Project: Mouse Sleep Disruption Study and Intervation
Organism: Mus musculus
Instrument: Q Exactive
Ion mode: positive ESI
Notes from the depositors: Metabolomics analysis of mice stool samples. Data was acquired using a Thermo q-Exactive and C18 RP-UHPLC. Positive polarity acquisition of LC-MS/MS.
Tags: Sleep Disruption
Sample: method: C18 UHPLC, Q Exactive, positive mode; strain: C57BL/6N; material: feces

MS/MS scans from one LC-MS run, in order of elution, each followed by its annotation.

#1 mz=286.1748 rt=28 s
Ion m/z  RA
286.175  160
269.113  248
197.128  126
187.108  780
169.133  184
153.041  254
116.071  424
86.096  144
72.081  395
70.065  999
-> C13H24N3O4+; most likely C13H23N3O4 as [M+H]+. No structure assigned.
Peak formulas, by exact mass: 70.065 C4H8N+; 72.081 C4H10N+; 86.096 C5H12N+; 116.071 C5H10NO2+; 169.133 C9H17N2O+; 187.108 C8H15N2O3+ (C5H9NO lost); 197.128 C10H17N2O2+ (C3H7NO2 lost); 286.175 C13H24N3O4+ precursor

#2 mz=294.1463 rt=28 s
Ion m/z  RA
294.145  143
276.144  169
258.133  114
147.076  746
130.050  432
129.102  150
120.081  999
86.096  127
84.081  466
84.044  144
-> C14H20N3O4+; most likely C14H19N3O4 as [M+H]+. No structure assigned.
Peak formulas, by exact mass: 84.044 C4H6NO+; 84.081 C5H10N+; 86.096 C5H12N+; 129.102 C6H13N2O+; 130.050 C5H8NO3+; 147.076 C5H11N2O3+; 294.145 C14H20N3O4+ precursor

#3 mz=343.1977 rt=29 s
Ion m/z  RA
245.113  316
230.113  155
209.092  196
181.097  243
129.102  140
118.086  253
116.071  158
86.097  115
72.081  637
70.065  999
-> C15H27N4O5+; most likely C15H26N4O5 as [M+H]+. No structure assigned.
Peak formulas, by exact mass: 70.065 C4H8N+; 72.081 C4H10N+; 86.097 C5H12N+; 116.071 C5H10NO2+; 118.086 C5H12NO2+; 129.102 C6H13N2O+; 181.097 C9H13N2O2+; 209.092 C10H13N2O3+; 230.113 C9H16N3O4+; 245.113 C10H17N2O5+ (C5H10N2 lost)

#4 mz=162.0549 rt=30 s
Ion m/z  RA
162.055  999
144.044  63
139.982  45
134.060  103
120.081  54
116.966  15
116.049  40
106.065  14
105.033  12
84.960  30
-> C9H8NO2+; most likely C9H7NO2 as [M+H]+. No structure assigned.
Ranked candidates for C9H7NO2 [M+H]+: 0.21 3-hydroxy-1H-quinolin-2-one, O=c1[nH]c2ccccc2cc1O; 0.04 quinoline-2,6-diol, Oc1ccc2nc(O)ccc2c1; 0.03 2,8-Quinolinediol, O=c1ccc2cccc(O)c2[nH]1; 0.72 other
Peak formulas, by exact mass: 105.033 C7H5O+ (C2H3NO lost); 106.065 C7H8N+ (C2O2 lost); 116.049 C8H6N+ (CH2O2 lost); 134.060 C8H8NO+ (CO lost); 144.044 C9H6NO+ (H2O lost); 162.055 C9H8NO2+ precursor

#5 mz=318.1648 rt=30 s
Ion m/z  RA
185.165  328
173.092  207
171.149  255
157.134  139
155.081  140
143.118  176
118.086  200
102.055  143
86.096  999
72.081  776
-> C13H24N3O6+; most likely C13H23N3O6 as [M+H]+. No structure assigned.
Ranked candidates for C13H23N3O6 [M+H]+: 0.09 Ala-Val-Glu, CC(N)C(=O)NC(C(=O)NC(CCC(=O)O)C(=O)O)C(C)C; 0.07 Val-Ala-Glu, CC(NC(=O)C(N)C(C)C)C(=O)NC(CCC(=O)O)C(=O)O; 0.03 Gly-Ile-Glu, CCC(C)C(NC(=O)CN)C(=O)NC(CCC(=O)O)C(=O)O; 0.81 other
Peak formulas, by exact mass: 72.081 C4H10N+; 86.096 C5H12N+; 102.055 C4H8NO2+; 118.086 C5H12NO2+; 143.118 C7H15N2O+; 155.081 C7H11N2O2+; 157.134 C8H17N2O+; 171.149 C9H19N2O+; 173.092 C7H13N2O3+; 185.165 C10H21N2O+
